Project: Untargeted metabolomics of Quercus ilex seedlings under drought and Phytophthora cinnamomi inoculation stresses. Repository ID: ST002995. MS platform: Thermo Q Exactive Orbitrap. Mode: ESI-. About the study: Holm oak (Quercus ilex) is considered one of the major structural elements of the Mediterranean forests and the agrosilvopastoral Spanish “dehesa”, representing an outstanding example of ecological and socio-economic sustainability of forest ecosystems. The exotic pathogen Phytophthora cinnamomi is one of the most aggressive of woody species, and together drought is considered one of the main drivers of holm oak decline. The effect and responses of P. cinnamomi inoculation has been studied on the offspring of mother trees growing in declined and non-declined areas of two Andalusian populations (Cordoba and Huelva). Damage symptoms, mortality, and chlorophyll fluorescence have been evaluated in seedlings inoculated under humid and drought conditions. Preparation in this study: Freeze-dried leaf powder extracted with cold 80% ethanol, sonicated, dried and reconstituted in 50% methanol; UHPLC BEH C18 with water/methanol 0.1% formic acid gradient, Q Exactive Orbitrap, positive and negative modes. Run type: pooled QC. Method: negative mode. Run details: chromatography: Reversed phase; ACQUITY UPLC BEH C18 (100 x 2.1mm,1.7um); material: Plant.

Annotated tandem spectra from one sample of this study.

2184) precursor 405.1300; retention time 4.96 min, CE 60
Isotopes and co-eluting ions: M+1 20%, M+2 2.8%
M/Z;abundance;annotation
132.0217;7;
160.0171;7;
216.0059;5;
226.0509;7;C13H8NO3-
237.0669;5;C14H9N2O2-
238.0734;5;
241.0753;6;
253.0988;5;C15H13N2O2-
265.0620;7;
265.0978;6;C16H13N2O2-
267.0782;14;C15H11N2O3-
271.9968;14;
273.0049;7;
279.0782;9;C16H11N2O3-
281.0933;29;C16H13N2O3-
283.1084;6;C16H15N2O3-
285.1246;10;C16H17N2O3-
293.0933;13;C17H13N2O3-
295.0723;14;C16H11N2O4-
296.0804;26;C16H12N2O4-•
311.1041;100;C17H15N2O4-
329.1142;6;C17H17N2O5-
What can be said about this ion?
Formula only (level 4): C19H22N2O8, [M-H]-.

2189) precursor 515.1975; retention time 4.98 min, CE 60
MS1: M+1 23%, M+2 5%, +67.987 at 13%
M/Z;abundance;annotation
59.0139;100;C2H3O2-
71.0139;30;C3H3O2-
73.0295;24;C3H5O2-
83.0139;7;C4H3O2-
85.0295;17;C4H5O2-
85.0658;3;
89.0245;13;C3H5O3-
101.0244;20;C4H5O3-
103.0401;3;
113.0246;9;C5H5O3-
117.0558;3;
119.0349;8;C4H7O4-
135.0664;14;C5H11O4-
139.0401;7;C7H7O3-
159.0664;5;C7H11O4-
161.0457;5;C6H9O5-
177.0770;6;C7H13O5-
201.0770;10;C9H13O5-
205.0726;3;
279.1086;31;C11H19O8-
297.1192;30;C11H21O9-
339.1299;3;
What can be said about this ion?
The ion is C20H35O15-. (p = 0.99)

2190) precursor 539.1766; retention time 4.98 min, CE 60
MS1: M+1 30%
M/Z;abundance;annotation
59.0140;7;C2H3O2-
73.0294;5;C3H5O2-
91.0553;6;C7H7-
93.0345;5;C6H5O-
107.0503;25;C7H7O-
109.0294;9;C6H5O2-
121.0296;9;C7H5O2-
125.0243;21;C6H5O3-
134.0374;13;C8H6O2-•
135.0452;100;C8H7O2-
137.0610;9;C8H9O2-
145.0296;7;C9H5O2-
146.0376;8;
149.0604;6;C9H9O2-
150.0323;10;C8H6O3-•
169.0143;24;C7H5O5-
179.0721;7;C10H11O3-
181.0508;15;C9H9O4-
195.0657;8;C10H11O4-
235.0606;7;C12H11O5-
289.0720;7;C15H13O6-
329.1021;6;
Identity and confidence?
Likely formula C25H32O13 ([M-H]-, ion C25H31O13-). (p = 0.94)

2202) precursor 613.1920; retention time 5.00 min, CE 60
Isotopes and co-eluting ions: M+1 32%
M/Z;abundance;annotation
83.0138;20;C4H3O2-
97.0297;16;C5H5O2-
108.0221;17;C6H4O2-•
109.0295;80;C6H5O2-
121.0295;19;C7H5O2-
122.0375;16;C7H6O2-•
123.0452;61;C7H7O2-
134.0373;47;C8H6O2-•
135.0454;20;C8H7O2-
137.0245;36;C7H5O3-
149.0244;35;C8H5O3-
149.0608;18;C9H9O2-
151.0404;33;C8H7O3-
161.0246;20;C9H5O3-
163.0403;18;C9H7O3-
205.0512;18;C11H9O4-
215.0714;32;C13H11O3-
289.0720;100;C15H13O6-
299.0920;25;C17H15O5-
301.0717;65;C16H13O6-
315.0876;35;C17H15O6-
451.1401;97;C25H23O8-
Best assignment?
Likely formula C31H34O13 ([M-H]-, ion C31H33O13-). (p = 0.99)

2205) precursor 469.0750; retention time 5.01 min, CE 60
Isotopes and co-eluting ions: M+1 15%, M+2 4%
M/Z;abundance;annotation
59.0139;48;C2H3O2-
71.0138;37;C3H3O2-
72.9930;5;C2HO3-
73.0294;8;C3H5O2-
75.0088;23;C2H3O3-
78.9591;52;O3P-
85.0295;19;C4H5O2-
87.0088;8;C3H3O3-
89.0244;8;C3H5O3-
96.9600;14;
96.9697;14;H2O4P-
99.0090;13;C4H3O3-
99.0459;4;C5H7O2-
113.0246;21;C5H5O3-
121.0296;100;C7H5O2-
187.9997;5;
200.9402;5;
249.0618;76;C9H13O8-
299.9968;5;
321.8855;5;
371.0980;40;C16H19O10-
392.9008;6;
What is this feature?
Ion C16H22O14P-; neutral C16H23O14P, RDBE 6; structure open.

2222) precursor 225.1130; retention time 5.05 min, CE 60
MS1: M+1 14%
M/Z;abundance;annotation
59.0139;100;C2H3O2-
71.0139;8;C3H3O2-
89.0245;7;C3H5O3-
97.0660;4;C6H9O-
147.0824;2;
225.1135;13;precursor
What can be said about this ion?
Likely formula C12H18O4 ([M-H]-, ion C12H17O4-). (p = 0.98).
Chance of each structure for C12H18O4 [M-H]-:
0.42 12-hydroxyjasmonic acid, O=C(O)CC1CCC(=O)C1CC=CCCO
0.06 4'-hydroxyjasmonic acid, CC(O)C=CCC1C(=O)CCC1CC(=O)O
0.52 something else

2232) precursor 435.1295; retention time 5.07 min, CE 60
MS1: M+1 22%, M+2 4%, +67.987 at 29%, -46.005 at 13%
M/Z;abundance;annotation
117.0346;3;
143.0503;22;C10H7O-
157.0657;2;C11H9O-
159.0817;4;C11H11O-
181.0661;3;C13H9O-
182.0740;3;
183.0815;4;C13H11O-
185.0609;20;C12H9O2-
225.0557;2;C14H9O3-
227.0716;100;C14H11O3-
What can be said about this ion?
Piceid, C20H22O8, [M+HCOO]-, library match (level 2). SMILES OCC1OC(Oc2cc(O)cc(C=Cc3ccc(O)cc3)c2)C(O)C(O)C1O Regioisomers cannot be ruled out by MS2.

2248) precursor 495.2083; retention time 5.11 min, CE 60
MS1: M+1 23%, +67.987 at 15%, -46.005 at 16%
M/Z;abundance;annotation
57.0345;29;C3H5O-
59.0137;65;C2H3O2-
68.9957;73;
71.0138;53;C3H3O2-
78.9591;18;
85.0297;26;C4H5O2-
93.0346;30;C6H5O-
101.0244;31;C4H5O3-
112.9858;46;
113.0244;16;C5H5O3-
137.0238;26;C7H5O3-
150.0315;30;C8H6O3-•
161.0457;20;C6H9O5-
183.1024;100;C10H15O3-
199.0974;19;C10H15O4-
267.1098;34;
283.1018;84;
313.1524;22;
Best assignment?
The ion is C21H35O13-. (p = 0.99)

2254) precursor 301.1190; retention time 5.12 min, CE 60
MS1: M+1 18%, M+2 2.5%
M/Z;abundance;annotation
57.0344;2;
65.0031;3;
76.0318;2;
78.9591;5;
117.0585;5;
118.0664;3;
160.0405;25;C9H6NO2-
161.0483;100;C9H7NO2-•
162.0561;9;C9H8NO2-
193.0376;6;
271.1091;12;C15H15N2O3-
283.1088;29;C16H15N2O3-
301.1197;3;precursor
Best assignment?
Ion formula probably C16H17N2O4-. (p = 0.60).
Chance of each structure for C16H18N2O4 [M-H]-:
0.15 Cc1ncc(CO)c(C2NCCc3cc(O)c(O)cc32)c1O
0.85 something else

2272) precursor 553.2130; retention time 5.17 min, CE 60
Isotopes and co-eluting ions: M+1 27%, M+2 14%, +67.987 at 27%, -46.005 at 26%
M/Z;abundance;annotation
59.0139;51;C2H3O2-
71.0139;30;C3H3O2-
73.0293;9;C3H5O2-
78.9590;4;
83.0140;5;C4H3O2-
85.0296;15;C4H5O2-
89.0245;13;C3H5O3-
95.0137;4;
96.9695;5;
101.0242;18;C4H5O3-
113.0246;12;C5H5O3-
119.0350;7;C4H7O4-
125.0244;6;C6H5O3-
161.0455;5;C6H9O5-
183.1025;6;C10H15O3-
242.9660;3;
273.1819;4;
301.1637;4;
312.1016;5;
327.1249;3;
345.1556;100;C16H25O8-
413.9993;4;
What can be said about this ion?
The ion is C23H37O15-. (p = 1.00)

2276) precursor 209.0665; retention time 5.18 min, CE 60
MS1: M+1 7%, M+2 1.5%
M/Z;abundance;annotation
57.0345;37;C3H5O-
59.0137;11;C2H3O2-
71.0139;11;C3H3O2-
78.9592;61;
83.0139;12;C4H3O2-
103.9068;7;
109.0294;12;C6H5O2-
121.0295;19;
125.0246;100;C6H5O3-
136.9322;20;
163.0613;13;C6H11O5-
Which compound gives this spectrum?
The ion is C7H13O7-. Class: Organooxygen compounds. (p = 0.96)

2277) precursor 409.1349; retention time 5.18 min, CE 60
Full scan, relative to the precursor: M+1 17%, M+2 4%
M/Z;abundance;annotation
59.0139;43;C2H3O2-
71.0139;21;C3H3O2-
72.9931;2;
73.0295;12;C3H5O2-
75.0088;100;C2H3O3-
83.0139;2;
85.0296;3;
85.0659;12;C5H9O-
87.0088;3;
89.0244;5;C3H5O3-
101.0245;9;C4H5O3-
109.0296;2;
113.0246;4;
113.0609;4;
129.0197;3;
137.0246;4;C7H5O3-
138.0324;4;
219.0509;13;C8H11O7-
237.0617;46;C8H13O8-
279.0722;26;C10H15O9-
Which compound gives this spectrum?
The ion is C16H25O12-. (p = 0.94)

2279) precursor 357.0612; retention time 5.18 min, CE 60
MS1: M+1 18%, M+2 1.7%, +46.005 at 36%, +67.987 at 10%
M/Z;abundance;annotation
95.0139;20;C5H3O2-
108.0218;17;C6H4O2-•
109.0295;72;C6H5O2-
121.0295;20;C7H5O2-
123.0452;81;C7H7O2-
135.0088;23;
135.0452;18;C8H7O2-
137.0248;20;C7H5O3-
149.0243;52;C8H5O3-
151.0402;27;C8H7O3-
161.0246;15;C9H5O3-
163.0038;100;
164.0117;31;
165.0198;22;C8H5O4-
176.0117;13;
177.0194;54;C9H5O4-
193.0145;12;C9H5O5-
205.0143;55;
233.0091;26;
285.0775;13;C16H13O5-
329.0665;24;C17H13O7-
357.0612;35;precursor
What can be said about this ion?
The ion is C18H13O8-. Class: Flavonoids. (p = 1.00)

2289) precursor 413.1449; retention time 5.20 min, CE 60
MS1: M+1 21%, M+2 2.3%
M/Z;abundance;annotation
59.0138;8;C2H3O2-
71.0139;5;C3H3O2-
85.0296;4;
101.0243;3;
117.0347;75;C8H5O-
119.0503;12;C8H7O-
145.0296;100;C9H5O2-
163.0404;11;C9H7O3-
413.1460;6;precursor
Identity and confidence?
Likely formula C19H26O10 ([M-H]-, ion C19H25O10-). (p = 0.98)

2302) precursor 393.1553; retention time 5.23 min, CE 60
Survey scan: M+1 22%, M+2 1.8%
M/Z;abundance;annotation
59.0138;9;C2H3O2-
71.0137;5;C3H3O2-
93.0344;13;C6H5O-
121.0295;51;C7H5O2-
122.0374;46;C7H6O2-•
133.0295;5;C8H5O2-
137.0245;7;C7H5O3-
149.0247;16;C8H5O3-
151.0403;9;C8H7O3-
161.0248;20;C9H5O3-
164.0482;12;C9H8O3-•
165.0198;4;C8H5O4-
166.0636;18;C9H10O3-•
167.0714;100;C9H11O3-
176.0491;5;
179.0352;20;C9H7O4-
179.0715;19;C10H11O3-
185.1182;15;C10H17O3-
191.0722;7;C11H11O3-
194.0583;13;C10H10O4-•
199.1344;10;C11H19O3-
209.0825;32;C11H13O4-
Annotation?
The ion is C20H25O8-. (p = 0.96)

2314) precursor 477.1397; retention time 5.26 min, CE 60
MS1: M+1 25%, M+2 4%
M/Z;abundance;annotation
53.0184;3;
57.0346;39;C3H5O-
69.0345;5;C4H5O-
71.0140;5;C3H3O2-
78.0112;11;
79.0191;6;C5H3O-
81.0344;4;
95.0138;5;C5H3O2-
97.0297;4;
107.0139;41;
123.0089;30;
124.0166;51;C6H4O3-•
125.0245;99;C6H5O3-
139.0037;3;
141.0193;5;C6H5O4-
151.0037;19;
163.0766;10;C10H11O2-
168.0062;4;
169.0144;76;C7H5O5-
313.0569;50;C13H13O9-
315.0133;5;
477.1407;100;precursor
Annotation?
The ion is C23H25O11-. (p = 1.00)

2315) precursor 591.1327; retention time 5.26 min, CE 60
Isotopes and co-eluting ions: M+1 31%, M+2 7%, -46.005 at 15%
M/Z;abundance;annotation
53.0161;3;
53.0182;3;
57.0345;16;C3H5O-
68.9958;81;CF3-
69.0346;3;
78.0112;4;
78.9591;14;
95.0140;3;
96.9697;7;
107.0138;15;
110.9761;5;
112.9858;28;C2F3O2-
123.0090;16;
124.0167;19;C6H4O3-•
125.0244;43;C6H5O3-
151.0036;3;
163.0769;4;
169.0142;32;C7H5O5-
170.1674;3;
313.0573;23;
444.3778;3;
477.1407;100;
What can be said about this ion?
The ion is C25H26F3O13-. Another ion of the same compound would help confirm this. (p = 0.98)

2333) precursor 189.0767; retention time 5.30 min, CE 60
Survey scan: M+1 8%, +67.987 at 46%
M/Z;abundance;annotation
59.0139;2;
85.0660;100;C5H9O-
113.0608;7;C6H9O2-
115.0401;10;C5H7O3-
Which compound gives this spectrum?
Likely formula C8H14O5 ([M-H]-, ion C8H13O5-). (p = 0.99).
Chance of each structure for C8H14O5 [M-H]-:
0.26 3-hydroxy-3-methoxycarbonyl-4-methylpentanoic acid, COC(=O)C(O)(CC(=O)O)C(C)C
0.04 COC(=O)CC(O)(C(=O)O)C(C)C (in silico)
0.03 CCCC(O)(CC(=O)O)C(=O)OC (in silico)
0.67 something else

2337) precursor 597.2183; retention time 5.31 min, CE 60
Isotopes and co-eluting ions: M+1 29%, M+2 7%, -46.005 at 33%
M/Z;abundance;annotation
59.0139;54;C2H3O2-
71.0138;24;C3H3O2-
89.0245;19;C3H5O3-
123.0086;13;
124.0167;16;C6H4O3-•
138.0323;14;C7H6O3-•
153.0557;13;C8H9O3-
187.0403;9;C11H7O3-
189.0194;18;
233.0823;13;C13H13O4-
327.0881;9;C18H15O6-
341.0665;29;
358.1046;14;
359.1138;12;C19H19O7-
371.1129;9;C20H19O7-
373.1284;16;C20H21O7-
386.1360;14;
401.1617;23;C22H25O7-
404.1465;26;
419.1714;100;C22H27O8-
536.1902;16;C26H32O12-•
551.2144;53;C27H35O12-
What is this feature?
The ion is C28H37O14-. Class: Lignan glycosides. (p = 1.00)

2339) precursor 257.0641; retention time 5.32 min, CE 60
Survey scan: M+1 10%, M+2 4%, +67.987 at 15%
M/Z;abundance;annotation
85.0660;100;C5H9O-
113.0609;14;C6H9O2-
115.0401;12;C5H7O3-
Which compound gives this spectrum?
Likely formula C8H14O5 ([M-H+HCOONa]-, ion C9H14NaO7-). Another ion of the same compound would help confirm this. (p = 0.92)

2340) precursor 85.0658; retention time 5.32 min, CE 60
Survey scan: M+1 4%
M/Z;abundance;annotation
57.0345;3;C3H5O-
69.0345;4;C4H5O-
76.0835;1;
83.0504;2;
85.0659;100;precursor
What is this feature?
Likely formula C5H10O ([M-H]-, ion C5H9O-). (p = 0.97).
Chance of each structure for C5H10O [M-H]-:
0.12 PRENOL, CC(C)=CCO
0.04 2-Methyl-2-buten-1-ol, CC=C(C)CO
0.04 Pentanal, CCCCC=O
0.80 something else

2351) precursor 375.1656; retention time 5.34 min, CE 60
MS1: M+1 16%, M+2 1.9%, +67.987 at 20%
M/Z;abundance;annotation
59.0139;100;C2H3O2-
68.9958;80;
71.0139;54;C3H3O2-
73.0295;15;C3H5O2-
78.9590;29;
85.0296;28;C4H5O2-
89.0246;29;C3H5O3-
101.0243;17;C4H5O3-
112.9859;34;
119.0354;18;C4H7O4-
220.7960;16;
248.8348;20;
345.0933;18;
What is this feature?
The ion is C17H27O9-. (p = 1.00).
Chance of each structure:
0.17 Picrocrocin, CC1=C(C=O)C(C)(C)CC(OC2OC(CO)C(O)C(O)C2O)C1 as [M+HCOO]-
0.03 O=C(O)CC1CCC(O)C1CC=CCOC1OC(CO)C(O)C(O)C1O as [M-H]-
0.03 O=C(O)CCCC(=O)CCC=CCCOC1OC(CO)C(O)C(O)C1O as [M-H]-
0.77 something else

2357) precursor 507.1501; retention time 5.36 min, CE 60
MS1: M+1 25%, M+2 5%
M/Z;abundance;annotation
57.0346;28;C3H5O-
59.0138;5;C2H3O2-
69.0345;4;C4H5O-
71.0139;8;C3H3O2-
78.0112;14;
79.0191;5;C5H3O-
81.0344;5;C5H5O-
95.0139;6;C5H3O2-
97.0296;7;C5H5O2-
107.0140;49;
121.0295;16;C7H5O2-
123.0089;26;
124.0166;56;C6H4O3-•
125.0245;100;C6H5O3-
141.0193;4;C6H5O4-
151.0037;10;
168.0066;7;
169.0144;86;C7H5O5-
193.0879;7;C11H13O3-
313.0567;61;C13H13O9-
327.0727;4;C14H15O9-
507.1507;80;precursor
What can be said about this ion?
The ion is C24H27O12-. Class: Organooxygen compounds. (p = 0.99)

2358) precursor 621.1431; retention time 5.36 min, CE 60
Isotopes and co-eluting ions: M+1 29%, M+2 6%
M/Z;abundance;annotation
57.0346;11;C3H5O-
68.9958;100;CF3-
69.0346;2;
71.0139;2;
78.0110;3;
79.0191;2;
95.0139;2;
107.0139;17;
112.9857;32;C2F3O2-
121.0295;6;C7H5O2-
123.0088;12;
124.0166;23;C6H4O3-•
125.0245;44;C6H5O3-
151.0034;5;
168.0066;3;
169.0144;29;C7H5O5-
178.0643;3;
193.0871;2;
313.0568;30;C13H13O9-
507.1507;81;C24H27O12-
Annotation?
Likely formula C24H28O12 ([M+CF3COO]-, ion C26H28F3O14-). Another ion of the same compound would help confirm this. (p = 0.92)

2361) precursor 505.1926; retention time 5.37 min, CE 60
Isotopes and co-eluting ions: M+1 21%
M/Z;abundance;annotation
59.0139;83;C2H3O2-
68.9957;22;
71.0139;49;C3H3O2-
73.0294;18;C3H5O2-
85.0294;23;C4H5O2-
87.0451;16;C4H7O2-
89.0243;30;C3H5O3-
99.9258;18;
101.0246;21;C4H5O3-
116.9288;38;
119.0351;11;C4H7O4-
121.0297;23;C7H5O2-
125.0245;15;C6H5O3-
153.0921;100;C9H13O2-
161.0459;11;C6H9O5-
163.0614;31;C6H11O5-
167.1081;26;C10H15O2-
179.0559;17;C6H11O6-
195.1026;44;C11H15O3-
307.1030;13;C12H19O9-
325.1142;27;C12H21O10-
505.1958;27;precursor
Annotation?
The ion is C22H33O13-. (p = 1.00)
